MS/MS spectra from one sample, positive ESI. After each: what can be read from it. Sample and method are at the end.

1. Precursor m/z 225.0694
128.046 3
130.033 3
152.048 4 C11H6N+ loss of C2H3NO2
153.052 5
177.054 4
178.030 3
179.059 100 C12H7N2+ loss of CH2O2
180.062 19
181.076 5 C12H9N2+ loss of CO2
199.180 4
207.055 33 C13H7N2O+ loss of H2O
208.054 7
225.070 9
What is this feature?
Best structure, with high confidence: phenazine-1-carboxylic acid, O=C(O)c1cccc2nc3ccccc3nc12 (C13H8N2O2, [M+H]+). Likely class: Diazanaphthalenes. Elutes at 177 s.
Chance of each structure for C13H8N2O2 [M+H]+: phenazine-1-carboxylic acid, O=C(O)c1cccc2nc3ccccc3nc12, p=95% | other, p=5%

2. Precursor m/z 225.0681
71.084 4
152.051 2
153.040 5
170.059 6 C11H8NO+ loss of C2HNO
171.058 3
179.059 100 C12H7N2+ loss of CH2O2
180.065 32
181.063 4
182.058 3
196.070 3
197.091 6
207.058 22 C13H7N2O+ loss of H2O
208.059 4
212.059 8
225.068 7 C13H9N2O2+ precursor
Best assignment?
Best structure, with high confidence: phenazine-1-carboxylic acid, O=C(O)c1cccc2nc3ccccc3nc12 (C13H8N2O2, [M+H]+). Likely class: Diazanaphthalenes. Elutes at 179 s.
Chance of each structure for C13H8N2O2 [M+H]+: phenazine-1-carboxylic acid, O=C(O)c1cccc2nc3ccccc3nc12, p=93% | other, p=7%

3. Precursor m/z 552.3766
70.064 4 C4H8N+
86.096 4 C5H12N+
98.059 6 C5H8NO+
114.092 3
147.110 3
148.924 3
166.101 3
183.144 29
211.142 31
212.140 18 C10H18N3O2+
217.126 3
229.154 100 C11H21N2O3+
230.157 13
244.121 3
246.137 3
252.133 5
255.172 3
257.127 4
280.133 3
296.225 3
324.226 5
325.228 5
342.233 4 C12H32N5O6+
354.181 3
366.193 4
408.168 3
419.331 3
473.721 4
Which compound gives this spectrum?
Ion C28H50N5O6+, likely [M+H]+ of C28H49N5O6; structure open. Elutes at 181 s.
Chance of each structure for C28H49N5O6 [M+H]+: CC(C)CC(N)C(=O)N1CCCC1C(=O)NC(CC(C)C)C(=O)N1CCCC1C(=O)NC(CC(C)C)C(=O)O, p=17% | CCC(C)C(N)C(=O)N1CCCC1C(=O)NC(C(=O)N1CCCC1C(=O)NC(C(=O)O)C(C)CC)C(C)CC (in silico), p=16% | other, p=67%

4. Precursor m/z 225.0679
130.040 7
152.046 8
153.049 3
154.047 3
159.060 3
170.057 3
178.064 3
179.058 100 C12H7N2+ loss of CH2O2
180.067 38
197.066 6
207.055 29 C13H7N2O+ loss of H2O
209.064 2
212.056 2
Identity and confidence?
Best structure, with high confidence: phenazine-1-carboxylic acid, O=C(O)c1cccc2nc3ccccc3nc12 (C13H8N2O2, [M+H]+). Elutes at 181 s.
Chance of each structure for C13H8N2O2 [M+H]+: phenazine-1-carboxylic acid, O=C(O)c1cccc2nc3ccccc3nc12, p=94% | other, p=6%

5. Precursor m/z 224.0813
102.037 2
120.042 2
125.045 4
130.037 3
152.050 14 C11H6N+ loss of C2H4N2O
153.048 7
155.061 5 C10H7N2+ loss of C3H3NO
170.057 3
171.058 3
178.040 3
179.059 100 C12H7N2+ loss of CH3NO
180.065 39
180.942 2
181.073 13
182.079 3
190.048 2
197.064 4
206.051 2
207.054 57 C13H7N2O+ loss of NH3
208.062 2
212.060 11
222.183 3
Identity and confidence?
Ion C13H10N3O+, likely [M+H]+ of C13H9N3O; structure open. Likely class: Diazanaphthalenes. Elutes at 193 s.
Chance of each structure for C13H9N3O [M+H]+: phenazine-1-carboxamide, NC(=O)c1cccc2nc3ccccc3nc12, p=43% | other, p=57%

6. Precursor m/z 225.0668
120.043 2
125.045 4
127.049 3
130.091 3
150.054 4
152.048 8 C11H6N+ loss of C2H3NO2
153.047 3
169.047 4
170.059 4 C11H8NO+ loss of C2HNO
171.058 4
178.028 3
179.059 100 C12H7N2+ loss of CH2O2
180.067 68
181.065 8
183.058 3
184.065 7
196.084 4
197.070 8 C12H9N2O+ loss of CO
198.066 4
207.053 31 C13H7N2O+ loss of H2O
208.061 5
211.064 4
212.055 8
225.065 16 C13H9N2O2+ precursor
What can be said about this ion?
Best structure, with high confidence: phenazine-1-carboxylic acid, O=C(O)c1cccc2nc3ccccc3nc12 (C13H8N2O2, [M+H]+). Likely class: Diazanaphthalenes. Elutes at 199 s.
Chance of each structure for C13H8N2O2 [M+H]+: phenazine-1-carboxylic acid, O=C(O)c1cccc2nc3ccccc3nc12, p=95% | other, p=5%

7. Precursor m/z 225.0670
129.047 3
143.056 2
153.054 3
154.056 3
171.058 3
178.033 7
179.060 100 C12H7N2+ loss of CH2O2
180.066 71
181.070 5
183.053 2
184.065 6
197.073 6
198.085 3
207.056 31 C13H7N2O+ loss of H2O
208.057 12
209.059 2
212.052 10
225.064 13 C13H9N2O2+ precursor
Identity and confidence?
Best structure, with high confidence: phenazine-1-carboxylic acid, O=C(O)c1cccc2nc3ccccc3nc12 (C13H8N2O2, [M+H]+). Likely class: Diazanaphthalenes. Elutes at 201 s.
Chance of each structure for C13H8N2O2 [M+H]+: phenazine-1-carboxylic acid, O=C(O)c1cccc2nc3ccccc3nc12, p=96% | other, p=4%

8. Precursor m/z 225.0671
117.977 3
119.122 3
125.030 4
128.056 2
128.945 2
130.037 4
137.022 3
146.060 4
152.046 11
153.046 9
170.067 2
171.066 2
179.061 100 C12H7N2+ loss of CH2O2
180.066 96
181.070 8
184.070 6
197.075 6
198.074 2
199.098 4
207.055 38 C13H7N2O+ loss of H2O
208.056 7
209.142 2
212.056 12
213.059 4
Annotation?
Best structure, with high confidence: phenazine-1-carboxylic acid, O=C(O)c1cccc2nc3ccccc3nc12 (C13H8N2O2, [M+H]+). Likely class: Diazanaphthalenes. Elutes at 203 s.
Chance of each structure for C13H8N2O2 [M+H]+: phenazine-1-carboxylic acid, O=C(O)c1cccc2nc3ccccc3nc12, p=95% | other, p=5%

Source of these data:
Organism: Pseudomonas aeruginosa
Acquired on: microTOF LC
Extract: ethyl acetate/methanol
Genotype: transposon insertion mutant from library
Strain: PA14
Data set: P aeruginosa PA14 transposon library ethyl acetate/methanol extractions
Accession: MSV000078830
